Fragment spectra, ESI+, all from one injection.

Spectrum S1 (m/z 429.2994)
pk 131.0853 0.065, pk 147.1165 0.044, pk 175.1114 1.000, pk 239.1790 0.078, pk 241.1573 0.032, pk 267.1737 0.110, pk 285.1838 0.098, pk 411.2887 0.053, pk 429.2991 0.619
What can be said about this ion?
Composition C27H41O4+; not identified further. (p = 1.00). Retention time: 12.9 min.
Peaks:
- 429.2991 precursor
- 411.2887 C27H39O3+ (loss of H2O)
- 285.1838 C19H25O2+ (loss of C8H16O2)
- 267.1737 C19H23O+ (loss of C8H18O3)
- 239.1790 C18H23+ (loss of C9H18O4)
- 175.1114 C12H15O+
- 147.1165 C11H15+
- 131.0853 C10H11+

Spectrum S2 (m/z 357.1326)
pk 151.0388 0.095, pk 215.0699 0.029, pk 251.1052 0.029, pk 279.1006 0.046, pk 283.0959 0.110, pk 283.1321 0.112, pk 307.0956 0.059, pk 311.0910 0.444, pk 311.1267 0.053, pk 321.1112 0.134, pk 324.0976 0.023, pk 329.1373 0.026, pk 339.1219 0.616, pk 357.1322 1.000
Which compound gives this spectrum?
Likely formula C20H20O6 ([M+H]+, ion C20H21O6+). (p = 0.99). Retention time: 10.6 min.
Peaks:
- 357.1322 precursor
- 339.1219 C20H19O5+ (loss of H2O)
- 329.1373 C19H21O5+ (loss of CO)
- 321.1112 C20H17O4+ (loss of 2 H2O)
- 311.1267 C19H19O4+ (loss of CH2O2)
- 311.0910 C18H15O5+ (loss of C2H6O)
- 307.0956 C19H15O4+ (loss of CH6O2)
- 283.1321 C18H19O3+ (loss of C2H2O3)
- 283.0959 C17H15O4+ (loss of C3H6O2)
- 279.1006 C18H15O3+ (loss of C2H6O3)
- 215.0699 C13H11O3+ (loss of C7H10O3)
- 151.0388 C8H7O3+

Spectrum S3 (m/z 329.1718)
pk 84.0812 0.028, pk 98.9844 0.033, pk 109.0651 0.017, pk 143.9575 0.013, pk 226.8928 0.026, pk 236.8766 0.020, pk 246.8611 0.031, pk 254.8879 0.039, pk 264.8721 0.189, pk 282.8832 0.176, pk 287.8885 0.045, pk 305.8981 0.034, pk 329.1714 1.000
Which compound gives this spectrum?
Unassigned. Retention time: 11.8 min.

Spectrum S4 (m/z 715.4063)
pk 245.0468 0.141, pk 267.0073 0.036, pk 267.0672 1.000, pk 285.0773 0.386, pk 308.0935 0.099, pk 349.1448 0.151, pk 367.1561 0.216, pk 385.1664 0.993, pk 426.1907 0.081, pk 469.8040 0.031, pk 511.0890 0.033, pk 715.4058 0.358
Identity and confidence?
Not annotated. Retention time: 10.5 min.

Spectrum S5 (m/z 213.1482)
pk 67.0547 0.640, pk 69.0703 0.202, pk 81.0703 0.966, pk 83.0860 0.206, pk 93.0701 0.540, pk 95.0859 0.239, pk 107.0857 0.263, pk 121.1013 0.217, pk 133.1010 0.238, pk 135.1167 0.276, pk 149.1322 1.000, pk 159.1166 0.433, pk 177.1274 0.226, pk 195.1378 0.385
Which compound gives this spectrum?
Composition C12H21O3+; not identified further. (p = 1.00). Retention time: 10.5 min.
Peaks:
- 195.1378 C12H19O2+ (loss of H2O)
- 177.1274 C12H17O+ (loss of 2 H2O)
- 159.1166 C12H15+ (loss of 3 H2O)
- 149.1322 C11H17+ (loss of CH2O2 + H2O)
- 135.1167 C10H15+ (loss of C2H6O3)
- 133.1010 C10H13+ (loss of C2H8O3)
- 121.1013 C9H13+ (loss of C3H8O3)
- 107.0857 C8H11+ (loss of C4H10O3)
- 95.0859 C7H11+ (loss of C5H10O3)
- 93.0701 C7H9+ (loss of C5H12O3)
- 83.0860 C6H11+ (loss of C6H10O3)
- 81.0703 C6H9+ (loss of C6H12O3)
- 69.0703 C5H9+ (loss of C7H12O3)
- 67.0547 C5H7+ (loss of C7H14O3)
Candidates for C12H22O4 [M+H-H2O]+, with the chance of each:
- Dodecanedioic acid, O=C(O)CCCCCCCCCCC(=O)O, p=13%
- something else, p=87%

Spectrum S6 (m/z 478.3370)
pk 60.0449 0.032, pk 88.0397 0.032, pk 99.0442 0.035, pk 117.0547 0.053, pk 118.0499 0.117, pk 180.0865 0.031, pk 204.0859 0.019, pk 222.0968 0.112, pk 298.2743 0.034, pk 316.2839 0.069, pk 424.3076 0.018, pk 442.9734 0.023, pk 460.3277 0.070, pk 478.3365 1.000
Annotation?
Likely formula C24H47NO8 ([M+H]+, ion C24H48NO8+). (p = 0.74). Retention time: 13.1 min.
Peaks:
- 478.3365 precursor
- 460.3277 C24H46NO7+ (loss of H2O)
- 316.2839 C18H38NO3+ (loss of C6H10O5)
- 298.2743 C18H36NO2+ (loss of C6H12O6)
- 222.0968 C8H16NO6+
- 204.0859 C8H14NO5+
- 180.0865 C6H14NO5+
- 118.0499 C4H8NO3+
- 117.0547 C5H9O3+
- 99.0442 C5H7O2+
- 88.0397 C3H6NO2+
- 60.0449 C2H6NO+

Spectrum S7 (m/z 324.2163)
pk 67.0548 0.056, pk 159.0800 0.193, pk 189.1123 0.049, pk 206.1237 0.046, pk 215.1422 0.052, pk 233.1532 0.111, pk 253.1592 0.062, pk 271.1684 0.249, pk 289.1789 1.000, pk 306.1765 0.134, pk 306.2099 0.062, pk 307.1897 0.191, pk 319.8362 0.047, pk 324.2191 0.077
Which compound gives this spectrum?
Composition C18H30NO4+; not identified further. (p = 1.00). Retention time: 12.3 min.
Peaks:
- 324.2191 precursor
- 307.1897 C18H27O4+ (loss of NH3)
- 289.1789 C18H25O3+ (loss of H2O + NH3)
- 271.1684 C18H23O2+ (loss of 2 H2O + NH3)
- 253.1592 C18H21O+ (loss of H9NO3)
- 233.1532 C15H21O2+ (loss of C3H9NO2)
- 215.1422 C15H19O+ (loss of C3H11NO3)
- 189.1123 C9H17O4+ (loss of C9H13N)
- 159.0800 C11H11O+ (loss of C7H19NO3)
- 67.0548 C5H7+

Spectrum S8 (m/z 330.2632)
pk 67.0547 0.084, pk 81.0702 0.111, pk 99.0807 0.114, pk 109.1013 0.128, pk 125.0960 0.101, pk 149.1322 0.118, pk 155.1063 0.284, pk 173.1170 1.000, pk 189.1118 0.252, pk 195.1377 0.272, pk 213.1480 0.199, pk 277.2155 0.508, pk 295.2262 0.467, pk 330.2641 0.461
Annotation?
Likely formula C18H32O4 ([M+NH4]+, ion C18H36NO4+). (p = 0.92). Retention time: 10.4 min.
Peaks:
- 330.2641 precursor
- 295.2262 C18H31O3+ (loss of H2O + NH3)
- 277.2155 C18H29O2+ (loss of 2 H2O + NH3)
- 213.1480 C12H21O3+ (loss of C6H15NO)
- 189.1118 C9H17O4+ (loss of C9H19N)
- 173.1170 C9H17O3+ (loss of C9H19NO)
- 155.1063 C9H15O2+ (loss of C9H21NO2)
- 149.1322 C11H17+ (loss of C7H19NO4)
- 125.0960 C8H13O+
- 109.1013 C8H13+
- 99.0807 C6H11O+
- 81.0702 C6H9+
- 67.0547 C5H7+

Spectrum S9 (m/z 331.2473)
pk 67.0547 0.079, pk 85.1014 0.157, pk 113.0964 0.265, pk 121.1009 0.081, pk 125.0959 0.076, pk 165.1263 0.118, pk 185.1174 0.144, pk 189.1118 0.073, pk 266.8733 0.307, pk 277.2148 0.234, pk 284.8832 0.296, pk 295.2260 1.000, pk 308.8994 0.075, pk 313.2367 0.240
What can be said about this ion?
Likely formula C18H34O5 ([M+H]+, ion C18H35O5+). Likely class: Fatty Acyls. (p = 0.92). Retention time: 11.4 min.
Peaks:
- 313.2367 C18H33O4+ (loss of H2O)
- 295.2260 C18H31O3+ (loss of 2 H2O)
- 189.1118 C9H17O4+ (loss of C9H18O)
- 185.1174 C10H17O3+ (loss of C8H18O2)
- 165.1263 C11H17O+ (loss of C7H18O4)
- 125.0959 C8H13O+
- 121.1009 C9H13+
- 113.0964 C7H13O+
- 85.1014 C6H13+
- 67.0547 C5H7+

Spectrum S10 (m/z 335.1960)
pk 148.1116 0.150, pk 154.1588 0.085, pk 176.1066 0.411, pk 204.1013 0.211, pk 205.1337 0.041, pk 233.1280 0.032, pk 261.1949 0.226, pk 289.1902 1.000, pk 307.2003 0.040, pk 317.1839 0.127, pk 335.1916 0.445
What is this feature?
Likely formula C18H26N2O4 ([M+H]+, ion C18H27N2O4+). Likely class: Carboxylic acids and derivatives. (p = 0.84). Retention time: 12.6 min.
Peaks:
- 289.1902 C17H25N2O2+ (loss of CH2O2)
- 261.1949 C16H25N2O+ (loss of C2H2O3)
- 205.1337 C12H17N2O+ (loss of C6H10O3)
- 204.1013 C12H14NO2+ (loss of C6H13NO2)
- 176.1066 C11H14NO+ (loss of C7H13NO3)
- 154.1588 C10H20N+ (loss of C8H7NO4)
- 148.1116 C10H14N+ (loss of C8H13NO4)

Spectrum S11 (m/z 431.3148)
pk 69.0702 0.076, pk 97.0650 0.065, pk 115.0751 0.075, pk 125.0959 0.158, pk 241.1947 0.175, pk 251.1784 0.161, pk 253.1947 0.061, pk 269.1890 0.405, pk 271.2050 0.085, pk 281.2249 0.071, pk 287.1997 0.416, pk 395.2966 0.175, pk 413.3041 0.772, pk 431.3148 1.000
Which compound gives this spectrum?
Composition C27H43O4+; not identified further. Possibly formed in the source. (p = 1.00). Retention time: 12.0 min.
Peaks:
- 431.3148 precursor
- 413.3041 C27H41O3+ (loss of H2O)
- 287.1997 C19H27O2+ (loss of C8H16O2)
- 271.2050 C19H27O+ (loss of C8H16O3)
- 269.1890 C19H25O+ (loss of C8H18O3)
- 253.1947 C19H25+ (loss of C8H18O4)
- 241.1947 C18H25+ (loss of C9H18O4)
- 125.0959 C8H13O+
- 115.0751 C6H11O2+
- 97.0650 C6H9O+
- 69.0702 C5H9+

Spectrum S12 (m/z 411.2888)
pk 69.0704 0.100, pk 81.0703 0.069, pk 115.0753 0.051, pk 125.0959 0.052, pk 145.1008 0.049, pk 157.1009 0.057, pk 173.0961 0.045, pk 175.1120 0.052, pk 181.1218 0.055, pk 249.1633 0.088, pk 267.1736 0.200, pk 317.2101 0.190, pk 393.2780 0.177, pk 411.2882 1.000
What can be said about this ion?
Composition C27H39O3+; not identified further. (p = 1.00). Retention time: 12.9 min.
Peaks:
- 411.2882 precursor
- 393.2780 C27H37O2+ (loss of H2O)
- 317.2101 C20H29O3+ (loss of C7H10)
- 267.1736 C19H23O+ (loss of C8H16O2)
- 249.1633 C19H21+ (loss of C8H18O3)
- 181.1218 C11H17O2+
- 175.1120 C12H15O+
- 173.0961 C12H13O+
- 157.1009 C12H13+
- 145.1008 C11H13+
- 125.0959 C8H13O+
- 115.0753 C6H11O2+
- 81.0703 C6H9+
- 69.0704 C5H9+

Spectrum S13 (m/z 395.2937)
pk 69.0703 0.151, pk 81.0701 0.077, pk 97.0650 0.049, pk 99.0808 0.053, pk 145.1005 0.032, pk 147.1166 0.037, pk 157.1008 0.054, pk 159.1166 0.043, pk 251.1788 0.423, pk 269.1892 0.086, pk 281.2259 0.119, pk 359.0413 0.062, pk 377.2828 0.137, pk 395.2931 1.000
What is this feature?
Composition C27H39O2+; not identified further. (p = 1.00) May be an in-source fragment of S11. Retention time: 11.9 min.
Peaks:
- 395.2931 precursor
- 377.2828 C27H37O+ (loss of H2O)
- 281.2259 C21H29+ (loss of C6H10O2)
- 269.1892 C19H25O+ (loss of C8H14O)
- 251.1788 C19H23+ (loss of C8H16O2)
- 159.1166 C12H15+
- 157.1008 C12H13+
- 147.1166 C11H15+
- 145.1005 C11H13+
- 99.0808 C6H11O+
- 97.0650 C6H9O+
- 81.0701 C6H9+
- 69.0703 C5H9+

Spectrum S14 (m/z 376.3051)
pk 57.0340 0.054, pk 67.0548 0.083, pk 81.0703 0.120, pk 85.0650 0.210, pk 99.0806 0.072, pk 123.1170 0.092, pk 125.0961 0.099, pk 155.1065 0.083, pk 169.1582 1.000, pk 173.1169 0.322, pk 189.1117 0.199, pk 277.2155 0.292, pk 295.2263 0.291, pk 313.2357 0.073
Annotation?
Likely formula C20H38O5 ([M+NH4]+, ion C20H42NO5+). Likely class: Fatty Acyls. (p = 0.93). Retention time: 13.1 min.
Peaks:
- 295.2263 C18H31O3+ (loss of C2H11NO2)
- 277.2155 C18H29O2+ (loss of C2H13NO3)
- 189.1117 C9H17O4+ (loss of C11H25NO)
- 173.1169 C9H17O3+
- 169.1582 C11H21O+
- 155.1065 C9H15O2+
- 125.0961 C8H13O+
- 123.1170 C9H15+
- 99.0806 C6H11O+
- 85.0650 C5H9O+
- 81.0703 C6H9+
- 67.0548 C5H7+
- 57.0340 C3H5O+

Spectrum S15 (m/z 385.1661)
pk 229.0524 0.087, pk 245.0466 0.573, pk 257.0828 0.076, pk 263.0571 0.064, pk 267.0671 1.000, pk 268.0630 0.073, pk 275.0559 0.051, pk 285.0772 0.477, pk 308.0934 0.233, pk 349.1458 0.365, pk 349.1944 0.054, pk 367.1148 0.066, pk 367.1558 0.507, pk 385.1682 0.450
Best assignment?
Precursor ion composition C20H22FN4O3+; no structure assigned. Retention time: 10.4 min.
Peaks:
- 385.1682 precursor
- 367.1558 C20H20FN4O2+ (loss of H2O)
- 349.1458 C20H18FN4O+ (loss of 2 H2O)
- 285.0772 C14H10FN4O2+ (loss of C6H12O)
- 267.0671 C14H8FN4O+ (loss of C6H14O2)
- 263.0571 C11H8FN4O3+ (loss of C9H14)
- 257.0828 C13H10FN4O+ (loss of C7H12O2)
- 245.0466 C11H6FN4O2+ (loss of C9H16O)
- 229.0524 C11H6FN4O+ (loss of C9H16O2)

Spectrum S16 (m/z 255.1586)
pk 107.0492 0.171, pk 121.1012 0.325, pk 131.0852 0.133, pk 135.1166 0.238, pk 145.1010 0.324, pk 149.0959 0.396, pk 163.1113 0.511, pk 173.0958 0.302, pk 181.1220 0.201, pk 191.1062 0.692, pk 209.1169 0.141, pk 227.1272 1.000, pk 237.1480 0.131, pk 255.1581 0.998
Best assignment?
Composition C14H23O4+; not identified further. (p = 1.00). Retention time: 10.8 min.
Peaks:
- 255.1581 precursor
- 237.1480 C14H21O3+ (loss of H2O)
- 227.1272 C12H19O4+ (loss of C2H4)
- 209.1169 C12H17O3+ (loss of C2H6O)
- 191.1062 C12H15O2+ (loss of C2H8O2)
- 181.1220 C11H17O2+ (loss of C3H6O2)
- 173.0958 C12H13O+ (loss of C2H10O3)
- 163.1113 C11H15O+ (loss of C3H8O3)
- 149.0959 C10H13O+ (loss of C4H10O3)
- 145.1010 C11H13+ (loss of C3H10O4)
- 135.1166 C10H15+ (loss of C4H8O4)
- 131.0852 C10H11+ (loss of C4H12O4)
- 121.1012 C9H13+ (loss of C5H10O4)
- 107.0492 C7H7O+ (loss of C7H16O3)

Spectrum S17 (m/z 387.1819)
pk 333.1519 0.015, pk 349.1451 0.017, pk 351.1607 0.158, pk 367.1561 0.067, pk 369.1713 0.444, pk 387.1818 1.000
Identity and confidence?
Level 4: C20H23FN4O3 | [M+H]+. Retention time: 10.2 min.
Peaks:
- 387.1818 precursor
- 369.1713 C20H22FN4O2+ (loss of H2O)
- 351.1607 C20H20FN4O+ (loss of 2 H2O)

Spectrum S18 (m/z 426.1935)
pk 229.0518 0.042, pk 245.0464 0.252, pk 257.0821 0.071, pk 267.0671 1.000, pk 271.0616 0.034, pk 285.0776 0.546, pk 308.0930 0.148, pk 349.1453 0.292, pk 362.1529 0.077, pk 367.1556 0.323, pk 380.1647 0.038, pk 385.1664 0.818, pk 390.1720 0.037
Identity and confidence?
Unknown. Retention time: 10.4 min.

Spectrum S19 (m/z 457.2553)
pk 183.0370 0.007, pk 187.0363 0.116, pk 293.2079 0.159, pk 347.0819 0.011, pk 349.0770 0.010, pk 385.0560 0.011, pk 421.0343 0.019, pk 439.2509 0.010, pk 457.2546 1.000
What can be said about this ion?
Likely formula C25H38O6 ([M+Na]+, ion C25H38NaO6+). (p = 0.97). Retention time: 13.5 min.
Peaks:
- 457.2546 precursor
- 293.2079 C16H30NaO3+ (loss of C9H8O3)
- 187.0363 C9H8NaO3+

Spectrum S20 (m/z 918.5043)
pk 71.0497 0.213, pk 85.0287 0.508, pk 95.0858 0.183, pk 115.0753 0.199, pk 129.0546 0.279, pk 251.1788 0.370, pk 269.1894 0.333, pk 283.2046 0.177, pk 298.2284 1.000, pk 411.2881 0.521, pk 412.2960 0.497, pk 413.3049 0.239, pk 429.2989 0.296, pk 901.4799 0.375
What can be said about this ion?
Likely formula C45H72O18 ([M+NH4]+, ion C45H76NO18+). Likely class: Steroids and steroid derivatives. (p = 0.98). Retention time: 13.3 min.
Peaks:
- 901.4799 C45H73O18+ (loss of NH3)
- 429.2989 C27H41O4+
- 413.3049 C27H41O3+
- 412.2960 C27H40O3+•
- 411.2881 C27H39O3+
- 298.2284 C21H30O+•
- 283.2046 C20H27O+
- 269.1894 C19H25O+
- 251.1788 C19H23+
- 129.0546 C6H9O3+
- 115.0753 C6H11O2+
- 95.0858 C7H11+
- 85.0287 C4H5O2+
- 71.0497 C4H7O+

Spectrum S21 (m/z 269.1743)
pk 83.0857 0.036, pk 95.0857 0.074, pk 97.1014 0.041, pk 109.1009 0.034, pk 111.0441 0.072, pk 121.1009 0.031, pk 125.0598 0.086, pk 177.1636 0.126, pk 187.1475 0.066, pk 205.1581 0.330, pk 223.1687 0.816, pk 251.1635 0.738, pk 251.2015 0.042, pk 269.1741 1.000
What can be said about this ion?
Likely formula C15H24O4 ([M+H]+, ion C15H25O4+). (p = 0.75). Retention time: 11.7 min.
Peaks:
- 269.1741 precursor
- 251.1635 C15H23O3+ (loss of H2O)
- 223.1687 C14H23O2+ (loss of CH2O2)
- 205.1581 C14H21O+ (loss of CH2O2 + H2O)
- 187.1475 C14H19+ (loss of CH6O4)
- 177.1636 C13H21+ (loss of C2H4O4)
- 125.0598 C7H9O2+ (loss of C8H16O2)
- 111.0441 C6H7O2+ (loss of C9H18O2)
- 109.1009 C8H13+ (loss of C7H12O4)
- 97.1014 C7H13+ (loss of C8H12O4)
- 95.0857 C7H11+ (loss of C8H14O4)
- 83.0857 C6H11+ (loss of C9H14O4)

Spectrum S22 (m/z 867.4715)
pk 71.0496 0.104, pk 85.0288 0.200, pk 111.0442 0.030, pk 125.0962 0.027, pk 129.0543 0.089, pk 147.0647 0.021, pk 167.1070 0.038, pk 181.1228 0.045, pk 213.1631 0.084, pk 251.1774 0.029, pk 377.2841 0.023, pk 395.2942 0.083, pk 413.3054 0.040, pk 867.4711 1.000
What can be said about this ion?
Composition C45H71O16+; not identified further. Likely class: Steroids and steroid derivatives. (p = 0.93). Retention time: 12.5 min.
Peaks:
- 867.4711 precursor
- 413.3054 C27H41O3+
- 395.2942 C27H39O2+
- 377.2841 C27H37O+
- 213.1631 C16H21+
- 181.1228 C11H17O2+
- 167.1070 C10H15O2+
- 147.0647 C6H11O4+
- 129.0543 C6H9O3+
- 125.0962 C8H13O+
- 111.0442 C6H7O2+
- 85.0288 C4H5O2+
- 71.0496 C4H7O+

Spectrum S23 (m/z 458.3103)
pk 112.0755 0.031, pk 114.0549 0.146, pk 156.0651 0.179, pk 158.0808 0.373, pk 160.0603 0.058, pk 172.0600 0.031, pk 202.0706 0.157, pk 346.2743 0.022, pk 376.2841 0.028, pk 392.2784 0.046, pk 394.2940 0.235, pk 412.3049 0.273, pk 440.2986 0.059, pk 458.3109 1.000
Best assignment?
Composition C24H44NO7+; not identified further. (p = 0.98). Retention time: 13.6 min.
Peaks:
- 458.3109 precursor
- 412.3049 C23H42NO5+ (loss of CH2O2)
- 394.2940 C23H40NO4+ (loss of CH2O2 + H2O)
- 392.2784 C23H38NO4+ (loss of CH6O3)
- 376.2841 C23H38NO3+ (loss of CH6O4)
- 346.2743 C22H36NO2+ (loss of C2H8O5)
- 202.0706 C8H12NO5+
- 172.0600 C7H10NO4+
- 160.0603 C6H10NO4+
- 158.0808 C7H12NO3+
- 156.0651 C7H10NO3+
- 114.0549 C5H8NO2+
- 112.0755 C6H10NO+

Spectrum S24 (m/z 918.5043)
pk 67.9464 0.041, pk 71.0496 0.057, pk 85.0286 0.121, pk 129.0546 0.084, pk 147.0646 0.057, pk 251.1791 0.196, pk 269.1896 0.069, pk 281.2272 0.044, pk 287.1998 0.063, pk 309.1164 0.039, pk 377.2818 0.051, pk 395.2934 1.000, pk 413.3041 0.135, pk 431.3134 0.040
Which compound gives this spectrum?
Likely formula C45H72O18 ([M+NH4]+, ion C45H76NO18+). Likely class: Steroids and steroid derivatives. (p = 0.96). Retention time: 12.0 min.
Peaks:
- 413.3041 C27H41O3+
- 395.2934 C27H39O2+
- 287.1998 C19H27O2+
- 269.1896 C19H25O+
- 251.1791 C19H23+
- 147.0646 C6H11O4+
- 129.0546 C6H9O3+
- 85.0286 C4H5O2+
- 71.0496 C4H7O+
Candidates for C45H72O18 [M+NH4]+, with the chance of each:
- 17-hydroxygracillin, CC1CCC2(OC1)OC1CC3C4CC=C5CC(OC6OC(CO)C(O)C(OC7OC(CO)C(O)C(O)C7O)C6OC6OC(C)C(O)C(O)C6O)CCC5(C)C4CCC3(C)C1(O)C2C, p=9%
- CC1CCC2(OC1)OC1CC3C4CC=C5CC(OC6OC(C)C(O)C(O)C6OC6OC(CO)C(O)C(OC7OC(CO)C(O)C(O)C7O)C6O)CCC5(C)C4CCC3(C)C1(O)C2C, p=9%
- CC1CCC2(OC1)OC1CC3C4CC=C5CC(OC6OC(CO)C(OC7OC(CO)C(O)C(O)C7O)C(O)C6OC6OC(C)C(O)C(O)C6O)CCC5(C)C4CCC3(C)C1(O)C2C, p=6%
- CC(CCC1(O)OC2CC3C4=CC=C5CC(OC6OC(CO)C(O)C(O)C6OC6OC(C)C(O)C(O)C6O)CCC5(C)C4CCC3(C)C2C1C)COC1OC(CO)C(O)C(O)C1O, p=5%
- something else, p=71%

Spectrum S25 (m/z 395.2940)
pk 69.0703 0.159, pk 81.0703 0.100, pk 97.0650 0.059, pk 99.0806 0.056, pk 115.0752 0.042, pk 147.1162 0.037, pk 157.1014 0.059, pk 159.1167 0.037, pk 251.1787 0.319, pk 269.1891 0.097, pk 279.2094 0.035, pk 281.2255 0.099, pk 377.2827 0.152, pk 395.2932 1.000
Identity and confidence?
Composition C27H39O2+; not identified further. Possibly formed in the source. (p = 1.00). Retention time: 12.9 min.
Peaks:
- 395.2932 precursor
- 377.2827 C27H37O+ (loss of H2O)
- 281.2255 C21H29+ (loss of C6H10O2)
- 269.1891 C19H25O+ (loss of C8H14O)
- 251.1787 C19H23+ (loss of C8H16O2)
- 159.1167 C12H15+
- 157.1014 C12H13+
- 147.1162 C11H15+
- 115.0752 C6H11O2+
- 99.0806 C6H11O+
- 97.0650 C6H9O+
- 81.0703 C6H9+
- 69.0703 C5H9+

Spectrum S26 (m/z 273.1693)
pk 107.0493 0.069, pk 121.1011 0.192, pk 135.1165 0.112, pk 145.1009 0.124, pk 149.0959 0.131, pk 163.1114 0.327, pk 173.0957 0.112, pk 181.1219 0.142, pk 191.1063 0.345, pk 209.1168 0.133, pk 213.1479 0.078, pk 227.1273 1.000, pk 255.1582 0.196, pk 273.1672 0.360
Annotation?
Likely formula C14H24O5 ([M+H]+, ion C14H25O5+). (p = 0.96). Retention time: 10.8 min.
Peaks:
- 273.1672 precursor
- 255.1582 C14H23O4+ (loss of H2O)
- 227.1273 C12H19O4+ (loss of C2H6O)
- 213.1479 C12H21O3+ (loss of C2H4O2)
- 209.1168 C12H17O3+ (loss of C2H8O2)
- 191.1063 C12H15O2+ (loss of C2H10O3)
- 181.1219 C11H17O2+ (loss of C3H8O3)
- 173.0957 C12H13O+ (loss of C2H12O4)
- 163.1114 C11H15O+ (loss of C3H10O4)
- 149.0959 C10H13O+ (loss of C4H12O4)
- 145.1009 C11H13+ (loss of C3H12O5)
- 135.1165 C10H15+ (loss of C4H10O5)
- 121.1011 C9H13+ (loss of C5H12O5)
- 107.0493 C7H7O+ (loss of C7H18O4)

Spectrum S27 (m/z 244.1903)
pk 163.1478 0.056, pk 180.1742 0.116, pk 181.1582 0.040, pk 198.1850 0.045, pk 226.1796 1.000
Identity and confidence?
Likely formula C13H25NO3 ([M+H]+, ion C13H26NO3+). Likely class: Fatty Acyls. (p = 0.97). Retention time: 10.2 min.
Peaks:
- 226.1796 C13H24NO2+ (loss of H2O)
- 198.1850 C12H24NO+ (loss of CH2O2)
- 181.1582 C12H21O+ (loss of CH5NO2)
- 180.1742 C12H22N+ (loss of CH2O2 + H2O)
- 163.1478 C12H19+ (loss of CH7NO3)
Candidates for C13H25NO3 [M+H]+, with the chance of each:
- 13-amino-13-oxotridecanoic acid, NC(=O)CCCCCCCCCCCC(=O)O (in silico), p=21%
- something else, p=79%

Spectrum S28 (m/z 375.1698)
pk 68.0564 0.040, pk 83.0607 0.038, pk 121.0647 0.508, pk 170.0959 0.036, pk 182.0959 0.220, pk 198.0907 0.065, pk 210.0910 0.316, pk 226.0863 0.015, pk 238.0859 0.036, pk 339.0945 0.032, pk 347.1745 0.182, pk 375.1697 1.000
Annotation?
Tentative composition C23H23N2O3+. (p = 0.55). Retention time: 11.6 min.
Peaks:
- 375.1697 precursor
- 347.1745 C22H23N2O2+ (loss of CO)
- 238.0859 C15H12NO2+ (loss of C8H11NO)
- 210.0910 C14H12NO+ (loss of C9H11NO2)
- 198.0907 C13H12NO+ (loss of C10H11NO2)
- 182.0959 C13H12N+ (loss of C10H11NO3)
- 170.0959 C12H12N+
- 121.0647 C8H9O+
- 83.0607 C4H7N2+

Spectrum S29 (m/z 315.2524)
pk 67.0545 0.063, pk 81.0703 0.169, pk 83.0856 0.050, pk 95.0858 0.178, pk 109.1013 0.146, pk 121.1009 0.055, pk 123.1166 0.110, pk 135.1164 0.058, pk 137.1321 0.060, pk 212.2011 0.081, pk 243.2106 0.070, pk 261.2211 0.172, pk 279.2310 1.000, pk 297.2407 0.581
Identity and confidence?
Composition C18H35O4+; not identified further. (p = 1.00). Retention time: 10.2 min.
Peaks:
- 279.2310 C18H31O2+ (loss of 2 H2O)
- 261.2211 C18H29O+ (loss of 3 H2O)
- 243.2106 C18H27+ (loss of H8O4)
- 137.1321 C10H17+ (loss of C8H18O4)
- 135.1164 C10H15+ (loss of C8H20O4)
- 123.1166 C9H15+ (loss of C9H20O4)
- 121.1009 C9H13+ (loss of C9H22O4)
- 109.1013 C8H13+
- 95.0858 C7H11+
- 83.0856 C6H11+
- 81.0703 C6H9+
- 67.0545 C5H7+

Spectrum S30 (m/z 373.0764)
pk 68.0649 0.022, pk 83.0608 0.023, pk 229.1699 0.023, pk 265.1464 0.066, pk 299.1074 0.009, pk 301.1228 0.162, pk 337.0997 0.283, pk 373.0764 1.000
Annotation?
Unassigned. Retention time: 11.8 min.

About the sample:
Organism: Solanum swartzianum
MS platform: Q Exactive Plus
Preparation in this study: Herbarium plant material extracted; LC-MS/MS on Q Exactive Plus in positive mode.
Material: herbarium plant specimen
Method: positive mode, Q Exactive Plus
Study: RFA Herbarium Solanum samples 2018
Keywords: Solanum, Herbarium
